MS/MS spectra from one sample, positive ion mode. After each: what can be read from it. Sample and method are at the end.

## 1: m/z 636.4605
VERY STRONG (over 60%) | 495.4394 [C31H59O4+]
STRONG (25 to 60%) | 496.4421
MEDIUM (5 to 25%) | 636.4598 [precursor] / 183.1745 / 497.4480
WEAK (up to 5%) | 226.2143
-> C33H66NO8P, [M+H]+: PE 28:0 or an isomer (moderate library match). (phosphatidylethanolamine). Retention time: 11.9 min.

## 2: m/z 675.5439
VERY STRONG (over 60%) | 184.0710 [C5H15NO4P+]
MEDIUM (5 to 25%) | 675.5410 [precursor] / 538.5164 [C34H68NO3+] / 673.4940 / 124.9998 [C2H6O4P+]
WEAK (up to 5%) | 539.5185
-> Ion C37H76N2O6P+, likely [M+H]+ of C37H75N2O6P; structure open. Estimated probability 0.92. Retention time: 11.4 min.

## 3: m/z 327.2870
VERY STRONG (over 60%) | 299.2538 [C18H35O3+ (C2H4 lost)]
STRONG (25 to 60%) | 141.1246 [C9H17O+]
MEDIUM (5 to 25%) | 300.2577 / 253.2525 [C17H33O+ (C3H6O2 lost)] / 327.2851 [precursor] / 281.2471 [C18H33O2+ (C2H6O lost)] / 97.1009 [C7H13+] / 123.1126 / 282.2522 / 107.0854 [C8H11+] / 81.0708 / 263.2296 / 301.2657
WEAK (up to 5%) | 125.1316 [C9H17+] / 95.0852 [C7H11+] / 137.1338 / 245.2220 [C18H29+ (C2H10O3 lost)]
-> Ion C20H39O3+, likely [M+H]+ of C20H38O3; structure open. Estimated probability 0.96. Retention time: 10.6 min.
Chance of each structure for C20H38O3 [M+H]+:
ethyl 10-oxooctadecanoate, CCCCCCCCC(=O)CCCCCCCCC(=O)OCC (25%)
not listed (75%)

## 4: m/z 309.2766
VERY STRONG (over 60%) | 263.2334 [C18H31O+ (C2H6O lost)] / 309.2750 [precursor] / 245.2223 [C18H29+ (C2H8O2 lost)]
STRONG (25 to 60%) | 264.2396 / 121.0999 [C9H13+] / 81.0700 [C6H9+] / 165.1235 / 83.0857 [C6H11+] / 161.1300 [C12H17+] / 175.1477 / 246.2288 / 97.0994 [C7H13+]
MEDIUM (5 to 25%) | 181.1555 [C12H21O+] / 133.1002 [C10H13+] / 137.1289 / 163.1470 [C12H19+] / 151.1445 / 109.0971 / 165.1661 / 95.0836 [C7H11+] / 147.1133 / 119.0854 [C9H11+] / 125.1303 [C9H17+] / 135.1143 [C10H15+] / 107.0857 [C8H11+] / 127.1429 / 137.0914 / 171.1371 [C10H19O2+] / 203.1787 / 123.1133 / 139.1126 / 83.0462 / 243.2108 [C18H27+ (C2H10O2 lost)] / 219.2101 [C16H27+ (C4H10O2 lost)] / 227.1980 [C14H27O2+ (C6H10 lost)] / 143.1021
-> Ion formula C20H37O2+; adduct and structure open. Likely class: Fatty Acyls. May be an in-source fragment. Estimated probability 1.00. Retention time: 11.6 min.

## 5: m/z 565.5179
VERY STRONG (over 60%) | 265.2499 [C18H33O+] / 283.2604 [C18H35O2+]
MEDIUM (5 to 25%) | 247.2389 [C18H31+] / 529.4966 [C36H65O2+ (2 H2O lost)] / 266.2534 / 547.5062 [C36H67O3+ (H2O lost)] / 284.2651 / 121.0997 [C9H13+] / 135.1153 [C10H15+] / 95.0850 [C7H11+] / 97.1002 [C7H13+] / 83.0847 [C6H11+] / 149.1300 [C11H17+] / 530.4983 / 163.1458 [C12H19+] / 153.1254 [C10H17O+] / 199.1661 [C12H23O2+]
WEAK (up to 5%) | 185.1521 [C11H21O2+] / 143.1035 / 167.1413 [C11H19O+] / 139.1100 [C9H15O+] / 157.1211 [C9H17O2+] / 227.1984 [C14H27O2+] / 125.0949 [C8H13O+] / 195.1731 [C13H23O+] / 111.1140 / 109.0990 [C8H13+]
-> Ion formula C36H69O4+; adduct and structure open. Likely class: Fatty Acyls. Estimated probability 1.00. Retention time: 10.5 min.

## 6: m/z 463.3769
VERY STRONG (over 60%) | 463.3785 [precursor]
MEDIUM (5 to 25%) | 139.0743 [C8H11O2+] / 445.3651 [C29H49O3+ (H2O lost)] / 127.0734 [C7H11O2+]
WEAK (up to 5%) | 417.3717 [C28H49O2+ (CH2O2 lost)] / 446.3824 / 347.3341 / 125.0583 [C7H9O2+] / 167.0687 [C9H11O3+] / 319.3012 / 177.0900 [C11H13O2+] / 99.1161 [C7H15+] / 111.1176 / 123.0772 / 403.3531 [C27H47O2+ (C2H4O2 lost)] / 320.2983 / 399.3565 [C28H47O+ (CH2O2 + H2O lost)] / 151.0720 / 307.2578 [C20H35O2+] / 418.3734 / 85.1005 [C6H13+] / 195.0973 / 373.3081 [C25H41O2+ (C4H10O2 lost)] / 140.0758 / 221.1585 / 400.3582 / 147.1116 / 461.3536 / 133.1006 [C10H13+] / 317.1116 / 97.1005 [C7H13+] / 149.0965 / 161.0983 / 447.3766 / 137.0570 [C8H9O2+] / 345.3204
-> Ion formula C29H51O4+; adduct and structure open. Estimated probability 0.99. Retention time: 11.9 min.

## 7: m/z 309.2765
VERY STRONG (over 60%) | 263.2342 [C18H31O+ (C2H6O lost)] / 309.2760 [precursor] / 245.2241 [C18H29+ (C2H8O2 lost)]
STRONG (25 to 60%) | 264.2371 / 95.0850 [C7H11+]
MEDIUM (5 to 25%) | 81.0688 [C6H9+] / 83.0853 [C6H11+] / 97.0995 [C7H13+] / 109.0993 [C8H13+] / 161.1301 [C12H17+] / 121.0979 / 246.2284 / 133.0994 [C10H13+] / 147.1126 / 179.1794 [C13H23+] / 175.1476 / 135.1142 [C10H15+] / 149.1312 [C11H17+] / 163.1478 [C12H19+] / 119.0835 [C9H11+] / 137.1301 [C10H17+] / 107.0836 [C8H11+] / 123.1158 [C9H15+] / 111.1152 [C8H15+] / 139.1100 [C9H15O+] / 151.1469 [C11H19+] / 157.1201 [C9H17O2+] / 165.1592 / 221.2223 [C16H29+ (C4H8O2 lost)] / 189.1613 / 185.1453 / 227.1979 [C14H27O2+ (C6H10 lost)] / 153.1256 [C10H17O+] / 199.1634 / 125.0955 [C8H13O+] / 213.1828 [C13H25O2+ (C7H12 lost)]
-> Ion C20H37O2+, likely [M+H]+ of C20H36O2; structure open. Likely class: Fatty Acyls. Estimated probability 0.98. Retention time: 11.7 min.

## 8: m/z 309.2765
VERY STRONG (over 60%) | 263.2354 [C18H31O+ (C2H6O lost)] / 309.2769 [precursor] / 245.2248 [C18H29+ (C2H8O2 lost)]
MEDIUM (5 to 25%) | 97.1005 [C7H13+] / 81.0693 [C6H9+] / 95.0842 [C7H11+] / 109.0998 [C8H13+] / 149.1301 [C11H17+] / 246.2265 / 121.0999 [C9H13+] / 133.0987 [C10H13+] / 83.0841 [C6H11+] / 264.2364 / 123.1158 [C9H15+] / 189.1622 / 137.0957 [C9H13O+] / 163.1448 / 181.1529 / 147.1169 [C11H15+] / 111.1150 [C8H15+] / 165.1582 / 193.1583 [C13H21O+] / 135.1167 [C10H15+] / 151.1081 / 179.1765 [C13H23+] / 175.1443 / 227.1973 [C14H27O2+ (C6H10 lost)] / 137.1298 [C10H17+] / 239.1996 [C15H27O2+ (C5H10 lost)] / 119.0839 [C9H11+] / 161.1281 / 107.0827 / 221.2256 [C16H29+ (C4H8O2 lost)]
WEAK (up to 5%) | 199.1673 [C12H23O2+] / 179.1372 / 139.1116 [C9H15O+]
-> Ion C20H37O2+, likely [M+H]+ of C20H36O2; structure open. Likely class: Fatty Acyls. Estimated probability 0.97. Retention time: 11.7 min.

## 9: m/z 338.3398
VERY STRONG (over 60%) | 338.3396 [precursor]
MEDIUM (5 to 25%) | 321.3139 [C22H41O+ (NH3 lost)]
WEAK (up to 5%) | 303.3014 / 83.0853 [C6H11+] / 135.1154 [C10H15+] / 97.0998 [C7H13+] / 322.3159 / 128.1056 [C7H14NO+] / 114.0896 [C6H12NO+] / 149.1309 [C11H17+] / 100.0747 [C5H10NO+] / 111.1156 [C8H15+] / 109.1004 [C8H13+] / 95.0845 [C7H11+] / 121.0994 [C9H13+] / 81.0692 [C6H9+] / 142.1209 [C8H16NO+] / 85.0999 [C6H13+] / 156.1361 [C9H18NO+] / 198.1828 [C12H24NO+] / 125.0940 [C8H13O+] / 111.0787 [C7H11O+] / 139.1103 [C9H15O+] / 163.1459 [C12H19+] / 226.2139 [C14H28NO+] / 97.0635 [C6H9O+] / 268.2622 [C17H34NO+ (C5H10 lost)] / 123.1168 [C9H15+] / 240.2310 [C15H30NO+ (C7H14 lost)] / 254.2458 [C16H32NO+ (C6H12 lost)] / 184.1677 [C11H22NO+] / 282.2790 [C18H36NO+ (C4H8 lost)] / 212.1967 / 125.1316 [C9H17+] / 137.1304 [C10H17+] / 304.3067
-> FA 22:1 amide, C22H43NO, [M+H]+ (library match). Retention time: 11.5 min.

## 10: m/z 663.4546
VERY STRONG (over 60%) | 663.4539 [precursor]
STRONG (25 to 60%) | 495.2638 [C30H40O4P+] / 551.3290 / 439.1999 [C26H32O4P+] / 607.3939 / 383.1383 [C22H24O4P+]
MEDIUM (5 to 25%) | 496.2701 / 552.3284 / 608.3968 / 327.0767 / 497.2740 / 440.2050 / 299.2574 / 251.0413
WEAK (up to 5%) | 661.5106 / 609.4007 / 496.2274 / 384.1483 / 285.2377 / 307.0992
-> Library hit: Tris(2,4-di-tert-butylphenyl)phosphate; C42H63O4P; [M+H]+; CC(C)(C)c1ccc(OP(=O)(Oc2ccc(C(C)(C)C)cc2C(C)(C)C)Oc2ccc(C(C)(C)C)cc2C(C)(C)C)c(C(C)(C)C)c1. Compound class: Organic acids and derivatives > Organic phosphoric acids and derivatives. Retention time: 11.5 min.

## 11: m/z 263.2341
VERY STRONG (over 60%) | 263.2327 [precursor]
STRONG (25 to 60%) | 245.2258 [C18H29+ (H2O lost)]
MEDIUM (5 to 25%) | 151.1457 [C11H19+] / 246.2329 / 165.1624 [C12H21+ (C6H10O lost)] / 155.1408 [C10H19O+] / 95.0839 [C7H11+] / 164.1511 / 227.9752 / 248.0860 / 92.0571 / 121.0961 / 149.1291 / 219.1213 / 124.1219 / 147.1136
WEAK (up to 5%) | 205.0826 / 125.0901 / 141.1242 / 148.1083 / 111.0771 / 220.1264 / 221.9269 / 161.1160 / 179.8437
-> Ion formula C18H31O+; adduct and structure open. Estimated probability 0.94. Retention time: 11.7 min.

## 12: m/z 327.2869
VERY STRONG (over 60%) | 299.2545 [C18H35O3+ (C2H4 lost)]
STRONG (25 to 60%) | 300.2584 / 327.2882 [precursor]
MEDIUM (5 to 25%) | 141.1262 [C9H17O+] / 281.2454 [C18H33O2+ (C2H6O lost)] / 97.1006 [C7H13+] / 123.1154 [C9H15+] / 264.2392 / 81.0702 [C6H9+] / 263.2392 / 83.0832 [C6H11+] / 253.2504 [C17H33O+ (C3H6O2 lost)] / 235.2374 [C17H31+ (C3H8O3 lost)] / 179.1438 / 183.1726 [C12H23O+]
WEAK (up to 5%) | 193.1574 / 245.2247 [C18H29+ (C2H10O3 lost)] / 282.2535 / 95.0841 [C7H11+] / 165.1620 [C12H21+] / 85.0572 / 284.2625
-> Ion C20H39O3+, likely [M+H]+ of C20H38O3; structure open. Estimated probability 0.95. Retention time: 10.6 min.
Chance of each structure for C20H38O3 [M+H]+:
ethyl 10-oxooctadecanoate, CCCCCCCCC(=O)CCCCCCCCC(=O)OCC (25%)
not listed (75%)

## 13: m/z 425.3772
VERY STRONG (over 60%) | 425.3756 [precursor]
MEDIUM (5 to 25%) | 407.3634 [C30H47+ (H2O lost)] / 149.1320 [C11H17+] / 177.1588 / 109.1008 [C8H13+] / 135.1158 [C10H15+] / 107.0851 [C8H11+] / 163.1476 [C12H19+] / 159.1126 / 81.0698 [C6H9+] / 161.1308 [C12H17+] / 217.1882 / 147.1168 [C11H15+] / 150.1342 / 191.1783 [C14H23+] / 408.3683 / 121.1011 [C9H13+] / 93.0702 [C7H9+] / 283.2421
WEAK (up to 5%) | 95.0854 [C7H11+] / 192.1798 / 173.1294 [C13H17+] / 137.1322 [C10H17+] / 203.1749 / 215.1785 [C16H23+] / 325.2893 / 123.1172 [C9H15+] / 165.1244 [C11H17O+] / 287.2329 [C20H31O+] / 299.2728 [C22H35+] / 367.3347 [C27H43+ (C3H6O lost)] / 243.2039 / 85.0682 / 125.1294 / 175.1436 / 257.2296
-> Ion formula C30H49O+; adduct and structure open. Estimated probability 1.00. Retention time: 10.9 min.
Chance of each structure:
Lupenone, C=C(C)C1CCC2(C)CCC3(C)C(CCC4C5(C)CCC(=O)C(C)(C)C5CCC43C)C12 as [M+H]+ (17%)
22-Hydroxy-1-hopanone, CC(C)(O)C1CCC2(C)C1CCC1(C)C2CCC2C3(C)C(=O)CCC(C)(C)C3CCC21C as [M+H-H2O]+ (7%)
not listed (76%)

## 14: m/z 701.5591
VERY STRONG (over 60%) | 184.0715 [C5H15NO4P+]
STRONG (25 to 60%) | 701.5574 [precursor]
MEDIUM (5 to 25%) | 185.0730 / 124.9975
-> SM 34:2;O2, C39H77N2O6P, [M+H]+; sphingomyelin by its class-specific fragments. Retention time: 11.6 min.

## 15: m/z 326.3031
VERY STRONG (over 60%) | 309.2748 [C20H37O2+ (NH3 lost)] / 245.2248 [C18H29+ (C2H11NO2 lost)] / 263.2333 [C18H31O+ (C2H9NO lost)]
STRONG (25 to 60%) | 264.2401 / 185.1503 [C11H21O2+] / 97.1005 [C7H13+] / 261.8898 / 279.2281 / 147.1159 [C11H15+] / 157.1232
MEDIUM (5 to 25%) | 279.8973 / 151.1084 / 95.0787 / 109.0980 / 135.1180 / 121.0986 [C9H13+] / 83.0855 [C6H11+] / 230.8652 / 217.1471 / 93.0711 / 125.0982 / 315.0095 / 111.1081 / 148.1203 / 166.1259 / 207.1720 / 119.0870 / 165.1571 / 177.1643 / 243.2146 / 81.0678 [C6H9+] / 241.2193 / 184.1376 / 174.9995 / 240.8837 / 261.2145
-> Ion formula C20H40NO2+; adduct and structure open. Estimated probability 0.96. Retention time: 11.7 min.

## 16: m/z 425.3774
VERY STRONG (over 60%) | 425.3775 [precursor]
STRONG (25 to 60%) | 407.3636 [C30H47+ (H2O lost)]
MEDIUM (5 to 25%) | 95.0849 [C7H11+] / 123.1165 [C9H15+] / 109.0998 [C8H13+] / 81.0701 [C6H9+] / 161.1310 [C12H17+] / 149.1262 / 145.1007 [C11H13+] / 147.1140 [C11H15+] / 93.0676 [C7H9+] / 163.1444 / 177.1628 [C13H21+] / 159.1215 / 137.1320 [C10H17+] / 408.3672 / 203.1745 / 367.3376 / 121.1028 / 119.0846 [C9H11+] / 285.2570 [C21H33+] / 337.2882 [C25H37+ (C5H12O lost)] / 187.1469 [C14H19+] / 229.1935 [C17H25+] / 423.2710
WEAK (up to 5%) | 334.7038 / 409.3865 / 189.1590 / 231.2061 [C17H27+] / 221.1852 / 155.0073 / 259.2408 [C19H31+] / 151.1385 / 175.1461 [C13H19+] / 151.1076 / 111.0815
-> Ion formula C30H49O+; adduct and structure open. Estimated probability 0.96. Retention time: 11.0 min.

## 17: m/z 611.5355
VERY STRONG (over 60%) | 611.5355 [precursor]
MEDIUM (5 to 25%) | 115.0855 [C5H11N2O+] / 369.3090 [C21H41N2O3+] / 351.2998 [C21H39N2O2+] / 352.2837 [C21H38NO3+] / 116.0683 [C5H10NO2+]
WEAK (up to 5%) | 237.2190 [C16H29O+] / 353.2873 / 387.3188 [C21H43N2O4+] / 133.0941 / 370.3148 / 593.5200 [C36H69N2O4+ (H2O lost)] / 609.3333 / 388.3216 / 358.3113 / 333.2860 [C21H37N2O+] / 357.3045 [C20H41N2O3+] / 116.0890 / 121.0978 / 369.2283 / 268.0143 / 219.2025 [C11H27N2O2+] / 117.0670 / 187.1354 / 371.3171 / 97.0996 [C7H13+] / 592.5702
-> Ion C36H71N2O5+, likely [M+H]+ of C36H70N2O5; structure open. Likely class: Carboxylic acids and derivatives. Estimated probability 0.95. Retention time: 11.9 min.
Chance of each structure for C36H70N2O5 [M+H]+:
CCCCCCCCCCCCCC(CC(=O)NC(CCCN)C(=O)O)OC(=O)CCCCCCCCCCCC(C)C (in silico) (8%)
CCCCCCCCCCCCCCC(=O)OC(CCCCCCCCCCCCC)CC(=O)NC(CCCN)C(=O)O (in silico) (3%)
CC(C)CCCCCCCCCCCC(=O)OC(CCCCCCCCCCC(C)C)CC(=O)NC(CCCN)C(=O)O (in silico) (3%)
not listed (86%)

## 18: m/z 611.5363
VERY STRONG (over 60%) | 611.5338 [precursor]
STRONG (25 to 60%) | 115.0850 [C5H11N2O+]
MEDIUM (5 to 25%) | 369.3096 [C21H41N2O3+] / 351.2996 [C21H39N2O2+] / 352.2845 [C21H38NO3+] / 370.3143 / 116.0701 [C5H10NO2+] / 333.2863 [C21H37N2O+] / 357.3085 [C20H41N2O3+]
WEAK (up to 5%) | 387.3195 [C21H43N2O4+] / 141.0655 [C6H9N2O2+] / 593.5303 / 237.2189 [C16H29O+] / 133.0955 [C5H13N2O2+] / 116.0902 / 365.3210 / 353.2871 / 351.2573 / 609.3418 / 83.0839 [C6H11+] / 159.0722 / 309.2878 [C19H37N2O+] / 358.3109 / 151.1447 / 161.1400 / 594.5208 / 152.1132 / 383.3283
-> Ion C36H71N2O5+, likely [M+H]+ of C36H70N2O5; structure open. Likely class: Carboxylic acids and derivatives. Estimated probability 0.96. Retention time: 11.9 min.
Chance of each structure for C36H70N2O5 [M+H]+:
CCCCCCCCCCCCCC(CC(=O)NC(CCCN)C(=O)O)OC(=O)CCCCCCCCCCCC(C)C (in silico) (8%)
CCCCCCCCCCCCCCC(=O)OC(CCCCCCCCCCCCC)CC(=O)NC(CCCN)C(=O)O (in silico) (3%)
CC(C)CCCCCCCCCCCC(=O)OC(CCCCCCCCCCC(C)C)CC(=O)NC(CCCN)C(=O)O (in silico) (3%)
not listed (86%)

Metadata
Organism: Mus musculus
MS platform: maXis
Preparation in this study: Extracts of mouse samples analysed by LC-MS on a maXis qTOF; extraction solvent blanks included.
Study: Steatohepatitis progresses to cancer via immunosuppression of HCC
